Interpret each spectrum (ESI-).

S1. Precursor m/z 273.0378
78.9590/100[O3P-] 110.9823/40 116.9353/40 59.0137/20[C2H3O2-] 96.9662/20 188.9400/20 241.0105/20[C6H10O8P-] 250.1483/20
Interpretation: Ion C7H14O9P-, likely [M-H]- of C7H15O9P; structure open. (p = 0.96). It comes off at 6.9 min.
Ranked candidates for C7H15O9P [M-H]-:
  O=P(O)(O)OCC1OC(CO)C(O)C(O)C1O, p=27%
  COP(=O)(O)OCC1OC(O)C(O)C(O)C1O, p=18%
  COC1OC(COP(=O)(O)O)C(O)C(O)C1O, p=8%
  something else, p=47%

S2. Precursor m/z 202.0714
100.0411/100[C4H6NO2-] 58.0313/56[C2H4NO-] 59.0148/42[C2H3O2-] 41.9970/25 55.0228/25 140.0352/25[C6H6NO3-] 43.0203/17[C2H3O-] 57.0379/17 83.0153/17[C4H3O2-] 86.0251/17[C3H4NO2-] 94.0318/17 99.0304/17 112.0372/17 41.0040/8[C2HO-] 42.0034/8 70.0274/8 71.0103/8 80.0528/8
Interpretation: The ion is C8H12NO5-. (p = 0.93). It comes off at 7.3 min.
Ranked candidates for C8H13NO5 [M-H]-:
  CC(=O)NC1C2OCC(O2)C(O)C1O, p=13%
  2-Acetamidoglucal, CC(=O)NC1=COC(CO)C(O)C1O, p=11%
  CC(=O)NC1C(O)C2COC(O2)C1O, p=7%
  CC(=O)NC1C2COC(O2)C(O)C1O, p=4%
  CC(=O)NC1C(O)OC2C(O)COC12 (in silico), p=3%
  something else, p=62%

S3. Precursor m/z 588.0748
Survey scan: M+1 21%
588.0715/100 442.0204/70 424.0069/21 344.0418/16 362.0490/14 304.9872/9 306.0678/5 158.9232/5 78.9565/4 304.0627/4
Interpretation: The ion is C16H24N5O15P2-. Class: Purine nucleotides. (p = 1.00). It comes off at 7.7 min.

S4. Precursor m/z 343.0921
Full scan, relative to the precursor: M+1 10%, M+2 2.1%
78.9590/100[O3P-] 214.0473/94[C5H13NO6P-] 171.0056/87 152.9957/38[C3H6O5P-] 140.0119/23[C2H7NO4P-] 325.0786/13[C10H18N2O8P-] 175.0199/12 120.0124/9 281.0899/7 96.9675/7 178.8852/5
Interpretation: Ion C10H20N2O9P-, likely [M-H]- of C10H21N2O9P; structure open. Class: Carboxylic acids and derivatives. (p = 0.96). It comes off at 7.2 min.
Ranked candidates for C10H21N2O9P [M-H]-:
  NC(CCC(=O)NCCOP(=O)(O)OCC(O)CO)C(=O)O (in silico), p=20%
  NC(=O)CCC(NCCOP(=O)(O)OCC(O)CO)C(=O)O (in silico), p=3%
  something else, p=77%

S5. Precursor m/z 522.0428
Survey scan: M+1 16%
254.9447/100 408.0069/92 522.0407/81[C15H18N5O12P2- precursor] 272.9561/25 328.0418/25 78.9603/17[O3P-] 426.0229/15[C10H14N5O10P2-] 158.9231/11 192.9884/8 134.0464/5
Interpretation: Ion C15H18N5O12P2-, likely [M-H]- of C15H19N5O12P2; structure open. Class: Purine nucleotides. (p = 0.99). It comes off at 7.3 min.
Ranked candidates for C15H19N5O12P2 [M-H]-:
  Nc1ncnc2c1ncn2C1OC(COP(=O)(O)OP(=O)(O)OCC2C=CC(=O)O2)C(O)C1O (in silico), p=16%
  something else, p=84%

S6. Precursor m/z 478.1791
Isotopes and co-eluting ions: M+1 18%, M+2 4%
358.1344/100 478.1779/86[C17H28N5O11- precursor] 241.0430/36[C4H9N4O8-] 258.0682/34 328.1231/30[C11H22NO10-] 179.0487/17 448.1651/14[C16H26N5O10-] 196.0710/13[C8H10N3O3-] 228.0614/12[C8H10N3O5-] 211.0338/11 161.0576/10[C5H9N2O4-] 113.0344/9 131.0439/7 214.0821/7[C8H12N3O4-] 275.1006/7[C9H15N4O6-] 340.1328/7 341.1130/7 388.1399/7
Interpretation: Ion C17H28N5O11-, likely [M-H]- of C17H29N5O11; structure open. (p = 0.95). It comes off at 7.2 min.

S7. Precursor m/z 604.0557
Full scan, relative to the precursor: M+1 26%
604.0615/100[C17H24N3O17P2- precursor] 384.9801/29 402.9907/20 359.9881/9 280.0194/9 380.0116/5 298.0314/5 300.0457/5 272.9565/4 158.9251/4 78.9616/3 323.0250/2 176.9362/2 282.0404/2 262.0135/2 305.0168/2 96.9690/1[H2O4P-]
Interpretation: Ion C17H24N3O17P2-, likely [M-H]- of C17H25N3O17P2; structure open. (p = 0.96). It comes off at 7.6 min.
Ranked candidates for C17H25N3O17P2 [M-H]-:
  CC(=O)NC1C(OP(=O)(O)OP(=O)(O)OCC2OC(n3ccc(=O)[nH]c3=O)C(O)C2O)OC(CO)C(=O)C1O (in silico), p=20%
  something else, p=80%

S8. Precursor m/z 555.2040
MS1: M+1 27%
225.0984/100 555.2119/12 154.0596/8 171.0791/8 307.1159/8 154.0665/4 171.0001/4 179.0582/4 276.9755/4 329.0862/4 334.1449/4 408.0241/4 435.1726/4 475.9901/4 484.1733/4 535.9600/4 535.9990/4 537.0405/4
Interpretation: Unknown. It comes off at 7.0 min.

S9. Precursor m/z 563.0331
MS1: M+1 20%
563.0298/100[C15H21N2O17P2- precursor] 384.9825/26 402.9988/18 272.9609/11 305.0141/11 318.9566/11 158.9214/7 230.9524/7 323.0324/7 270.0736/4[C8H17NO7P-] 272.9725/4 319.9612/4 323.0223/4 490.1870/4 549.2419/4
Interpretation: Ion C15H21N2O17P2-, likely [M-H]- of C15H22N2O17P2; structure open. Class: Pyrimidine nucleotides. (p = 0.90). It comes off at 7.0 min.
Ranked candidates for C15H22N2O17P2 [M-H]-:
  O=C1C(O)C(CO)OC(OP(=O)(O)OP(=O)(O)OCC2OC(n3ccc(=O)[nH]c3=O)C(O)C2O)C1O, p=30%
  O=CC1OC(OP(=O)(O)OP(=O)(O)OCC2OC(n3ccc(=O)[nH]c3=O)C(O)C2O)C(O)C(O)C1O, p=30%
  something else, p=40%

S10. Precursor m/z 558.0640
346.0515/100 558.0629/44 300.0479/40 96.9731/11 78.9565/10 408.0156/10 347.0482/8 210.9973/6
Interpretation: Tentative composition C15H22N5O14P2-. (p = 0.68). It comes off at 7.7 min.

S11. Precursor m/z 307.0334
78.9590/100[O3P-] 59.0116/27 100.0397/22[C4H6NO2-] 89.0248/16[C3H5O3-] 58.0281/11 86.0212/11 96.9662/11 111.0163/11 111.0297/11[C2H7O5-] 119.0308/11 156.9383/11 195.0004/11 224.9003/11 270.9541/11 71.0198/5 96.9745/5 101.0189/5 109.0677/5
Interpretation: Ion C9H12N2O8P-, likely [M-H]- of C9H13N2O8P; structure open. (p = 0.92). It comes off at 7.2 min.
Ranked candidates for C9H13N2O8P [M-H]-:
  Deoxyuridine-monophosphate, O=c1nc(O)ccn1C1CC(O)C(COP(=O)(O)O)O1, p=13%
  something else, p=87%

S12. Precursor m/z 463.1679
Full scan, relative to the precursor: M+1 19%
146.0444/100 128.0342/96[C5H6NO3-] 343.1221/54[C12H23O11-] 243.0631/43[C9H11N2O6-] 214.0842/33[C8H12N3O4-] 196.0731/26[C8H10N3O3-] 113.0329/24 334.1293/24 316.1194/19 446.1299/16 323.0321/14 78.9577/6 96.0096/6[C4H2NO2-] 325.1139/6 102.0553/4[C4H8NO2-] 145.0578/4 179.0525/4 182.0488/4
Interpretation: Ion C17H27N4O11-, likely [M-H]- of C17H28N4O11; structure open. (p = 0.92). It comes off at 7.7 min.
Ranked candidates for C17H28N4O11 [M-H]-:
  CC(=O)NC1C(NC(=O)CC(N)C(=O)NC(CCC(=O)O)C(=O)O)OC(CO)C(O)C1O (in silico), p=11%
  something else, p=89%

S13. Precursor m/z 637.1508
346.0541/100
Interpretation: Ion C21H30N6O15P-, likely [M-H]- of C21H31N6O15P; structure open. (p = 0.95). It comes off at 7.5 min.
Ranked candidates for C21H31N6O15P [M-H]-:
  CC(=O)NC1C(O)CC(OP(=O)(O)OCC2OC(n3cnc4c(N)ncnc43)C(O)C2O)(C(=O)O)OC1C(O)C(O)CO (in silico), p=17%
  something else, p=83%

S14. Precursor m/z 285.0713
96.0084/100[C4H2NO2-] 128.0377/33 155.0485/32 78.9566/15 58.0271/9 80.9644/9 41.9989/6[CNO-] 112.0404/6[C5H6NO2-] 112.9316/6 127.0474/6 127.0570/6 129.0190/6[C5H5O4-] 234.9115/6
Interpretation: Ion C11H13N2O7-, likely [M-H]- of C11H14N2O7; structure open. (p = 0.92). It comes off at 7.6 min.
Ranked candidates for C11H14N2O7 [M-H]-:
  CC(=O)NC1CC(=O)N(C(CCC(=O)O)C(=O)O)C1=O (in silico), p=20%
  something else, p=80%

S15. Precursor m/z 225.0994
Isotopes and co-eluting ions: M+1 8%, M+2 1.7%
110.0723/100[C5H8N3-] 154.0612/38[C6H8N3O2-] 81.0440/25 93.0466/12[C5H5N2-] 137.0352/7[C6H5N2O2- (*C(Cc1cnc[nH]1)C(=O)O)] 58.0270/7 127.0520/7[C5H7N2O2-] 80.0364/5[CH6NO3-]
Interpretation: [M-H]- of Carnosine (C9H14N4O3); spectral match. NCCC(O)=NC(Cc1cnc[nH]1)C(=O)O. It comes off at 6.9 min.

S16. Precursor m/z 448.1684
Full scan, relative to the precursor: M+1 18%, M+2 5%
131.0456/100[C4H7N2O3-] 228.0552/48 113.0330/41 213.0965/32 328.1309/26 448.1654/24[C16H26N5O10- precursor] 114.0181/24 184.0736/14[C7H10N3O3-] 310.1125/14[C11H20NO9-] 96.0083/12[C4H2NO2-] 267.1098/9 167.0451/8 179.0450/8 210.0573/8[C13H8NO2-] 99.0569/6[C4H7N2O-] 166.0604/6 181.0586/6 227.0801/5
Interpretation: Ion C16H26N5O10-, likely [M-H]- of C16H27N5O10; structure open. (p = 0.95). It comes off at 7.2 min.

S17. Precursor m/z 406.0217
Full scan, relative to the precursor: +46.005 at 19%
78.9566/100 170.0552/24 253.0951/24 179.0508/16 388.0103/16[C14H7FN7O2S2-] 110.9898/8 128.0312/8 146.0412/8[C9H5FN-] 150.9795/8 153.0289/8 270.9682/8 387.9522/8
Interpretation: Precursor ion composition C14H9FN7O3S2-; no structure assigned. It comes off at 7.4 min.

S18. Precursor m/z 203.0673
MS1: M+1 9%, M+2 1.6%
74.0243/100[C2H4NO2-] 82.0312/55[C4H4NO-] 128.0344/24[C5H6NO3-] 85.0427/24 111.0579/18 141.0681/18[C6H9N2O2-] 84.0453/17[C4H6NO-] 41.9989/11[CNO-] 112.0299/9 113.0704/8 72.0454/7[C3H6NO-] 113.0405/5
Interpretation: The ion is C7H11N2O5-. Class: Carboxylic acids and derivatives. (p = 1.00). It comes off at 7.1 min.

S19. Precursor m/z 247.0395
74.0255/100[C2H4NO2-] 139.0526/78[C6H7N2O2-] 41.9988/53[CNO-] 56.0500/39[C3H6N-] 128.0343/17[C5H6NO3-] 68.0531/12 78.9565/12 84.0465/12[C4H6NO-] 110.0487/12 125.0705/12 151.0501/12[C7H7N2O2-] 183.0436/12 82.0286/8[C4H4NO-] 85.0413/8[C3H5N2O-] 96.9675/8 102.0510/8 118.0547/8 123.0547/8
Interpretation: Ion C8H11N2O5S-, likely [M-H]- of C8H12N2O5S; structure open. (p = 0.97). It comes off at 7.2 min.

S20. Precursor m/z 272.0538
78.9577/100[O3P-] 171.0056/36[C3H8O6P-] 110.0738/27 154.0630/16[C4H13NO3P-] 96.9675/5
Interpretation: Ion C7H15NO8P-, likely [M-H]- of C7H16NO8P; structure open. (p = 0.95). It comes off at 6.9 min.

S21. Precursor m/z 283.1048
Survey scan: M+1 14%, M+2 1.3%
154.0630/100[C6H8N3O2-] 127.0488/22 110.0738/21 93.0452/19[C5H5N2-] 128.0343/9[C5H6NO3-] 137.0352/8[C6H5N2O2-] 81.0427/5 109.0428/5 167.0524/5 67.0300/4[C3H3N2-] 145.0663/4
Interpretation: Ion C11H15N4O5-, likely [M-H]- of C11H16N4O5; structure open. Class: Carboxylic acids and derivatives. (p = 0.98). It comes off at 7.2 min.
Ranked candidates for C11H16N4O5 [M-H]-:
  gamma-Glu-His, NC(CCC(=O)NC(Cc1cnc[nH]1)C(=O)O)C(=O)O, p=50%
  something else, p=50%

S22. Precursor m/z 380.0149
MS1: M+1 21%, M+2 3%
78.9578/100[O3P-] 158.9249/77 282.0402/45[C8H13NO8P-] 96.9731/32 176.9361/9 241.0127/9[C6H10O8P-] 380.0112/9[C8H16NO12P2- precursor] 300.0479/7[C8H15NO9P-]
Interpretation: Ion C8H16NO12P2-, likely [M-H]- of C8H17NO12P2; structure open. (p = 0.96). It comes off at 7.5 min.
Ranked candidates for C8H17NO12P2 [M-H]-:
  CC(=O)NC1C(O)OC(COP(=O)(O)OP(=O)(O)O)C(O)C1O (in silico), p=14%
  CC(=O)NC1C(OP(=O)(O)OP(=O)(O)O)OC(CO)C(O)C1O, p=13%
  N-acetyl-glucosamine 1,6-bisphosphate, CC(=O)NC1C(OP(=O)(O)O)OC(COP(=O)(O)O)C(O)C1O, p=4%
  CC(=O)NC(C=O)C(OP(=O)(O)OP(=O)(O)O)C(O)C(O)CO, p=4%
  something else, p=65%

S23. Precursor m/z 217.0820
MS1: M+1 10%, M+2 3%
88.0412/100[C3H6NO2-] 128.0375/27 61.9885/20 59.0127/7
Interpretation: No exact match. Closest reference: Glu-Gln, NC(=O)CCC(NC(=O)C(N)CCC(=O)O)C(=O)O ([M-H]- 274.1045), shifted by -57.0215 (-C2H3NO). So [M-H]- of C8H14N2O5. The formula is firmer than the structure. It comes off at 6.9 min.

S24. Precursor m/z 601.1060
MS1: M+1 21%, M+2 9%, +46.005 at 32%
300.0477/100[C8H15NO9P-] 78.9602/4[O3P-] 324.0406/4
Interpretation: The ion is C16H31N2O18P2-. Class: Organooxygen compounds. (p = 0.98). It comes off at 7.7 min.

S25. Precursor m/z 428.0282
304.0330/100 78.9602/28[O3P-] 96.9703/19[H2O4P-] 122.9892/10 110.0354/10[C4H4N3O-] 192.9942/5[C4H7N2O3P2-] 150.9793/4[C3H4O5P-] 184.9381/4 346.0669/4
Interpretation: Ion C11H16N3O11P2-, likely [M-H]- of C11H17N3O11P2; structure open. (p = 0.94). It comes off at 7.4 min.
Ranked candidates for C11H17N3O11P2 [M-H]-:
  C=COP(=O)(O)OP(=O)(O)OCC1OC(n2ccc(N)nc2=O)C(O)C1O (in silico), p=22%
  something else, p=78%

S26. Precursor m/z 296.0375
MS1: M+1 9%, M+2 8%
175.0199/100 120.0124/93[C3H6NO2S-] 143.0459/42[C5H7N2O3-] 85.0400/30[C3H5N2O-] 102.0013/21[C3H4NOS-] 41.9997/20 74.0074/16[C2H4NS-] 177.0332/12[C5H9N2O3S-] 86.0277/9 99.0569/8 74.0231/8 97.0381/6 100.0060/5 131.0472/5
Interpretation: [M-H]- of C8H15N3O5S2. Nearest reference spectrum Cystinylglycine, NC(CSSCC(N)C(=O)NCC(=O)O)C(=O)O; the fit is partial, so an isomer is as likely. It comes off at 7.2 min.

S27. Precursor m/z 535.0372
323.0300/100 535.0335/14[C14H21N2O16P2- precursor] 384.9855/6[C9H11N2O11P2-] 211.0015/5 78.9603/5[O3P-]
Interpretation: Ion C14H21N2O16P2-, likely [M-H]- of C14H22N2O16P2; structure open. Class: Pyrimidine nucleotides. (p = 1.00). It comes off at 7.4 min.
Ranked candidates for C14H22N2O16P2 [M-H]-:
  UDP-xylose, O=c1nc(O)ccn1C1OC(COP(=O)(O)OP(=O)(O)OC2OCC(O)C(O)C2O)C(O)C1O, p=30%
  O=c1ccn(C2OC(COP(=O)(O)OP(=O)(O)OC3OC(CO)C(O)C3O)C(O)C2O)c(=O)[nH]1, p=21%
  Uridine 5'-(alpha-apio-furanosyl pyrophosphate), O=c1ccn(C2OC(COP(=O)(O)OP(=O)(O)OC3OCC(O)(CO)C3O)C(O)C2O)c(=O)[nH]1, p=7%
  O=c1ccn(C2OC(COP(=O)(O)OP(=O)(O)OCC3OC(O)C(O)C3O)C(O)C2O)c(=O)[nH]1, p=3%
  something else, p=39%

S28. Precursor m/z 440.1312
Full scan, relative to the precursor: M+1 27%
311.0833/100 396.1454/36[C18H18N7O4-] 293.0766/13 192.0370/12 378.1317/12[C18H16N7O3-] 422.1253/12[C19H16N7O5-] 128.0375/10 114.0541/7 175.0459/7 353.1344/7[C17H17N6O3-] 397.1444/7 158.0422/5 171.0754/5 197.0542/5 265.0859/5 294.0685/5 312.0853/5 334.1422/5[C17H16N7O-]
Interpretation: C19H19N7O6, [M-H]-: folic acid or an isomer (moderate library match). c12ncc(CNc3ccc(C(=O)NC(CCC(=O)O)C(=O)O)cc3)nc1c(O)nc(=N)[nH]2. It comes off at 7.2 min.

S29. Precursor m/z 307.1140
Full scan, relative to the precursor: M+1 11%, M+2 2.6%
59.0137/100[C2H3O2-] 100.0411/48[C4H6NO2-] 89.0248/25[C3H5O3-] 86.0250/18[C3H4NO2-] 101.0259/13 119.0354/10[C4H7O4-] 83.0140/7[C4H3O2-] 71.0115/4
Interpretation: Ion C11H19N2O8-, likely [M-H]- of C11H20N2O8; structure open. (p = 0.91). It comes off at 6.9 min.
Ranked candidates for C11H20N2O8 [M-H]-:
  Tn Antigen, CC(=O)NC1C(OCC(N)C(=O)O)OC(CO)C(O)C1O, p=25%
  something else, p=75%

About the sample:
Source: Homo sapiens
MS platform: ABI Sciex 6600 TripleTOF
Preparation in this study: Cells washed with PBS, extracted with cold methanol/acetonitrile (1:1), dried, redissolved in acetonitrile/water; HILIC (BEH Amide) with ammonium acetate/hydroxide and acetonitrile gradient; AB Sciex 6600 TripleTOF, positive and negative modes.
Run details: material: Cultured cells; genotype: circLARP2 knockout; strain: PLC/PRF/5 (PLC) hepatocellular carcinoma cell line; chromatography: HILIC; ACQUITY UPLC BEH Amide (100 x 2.1mm,1.7um)
Project: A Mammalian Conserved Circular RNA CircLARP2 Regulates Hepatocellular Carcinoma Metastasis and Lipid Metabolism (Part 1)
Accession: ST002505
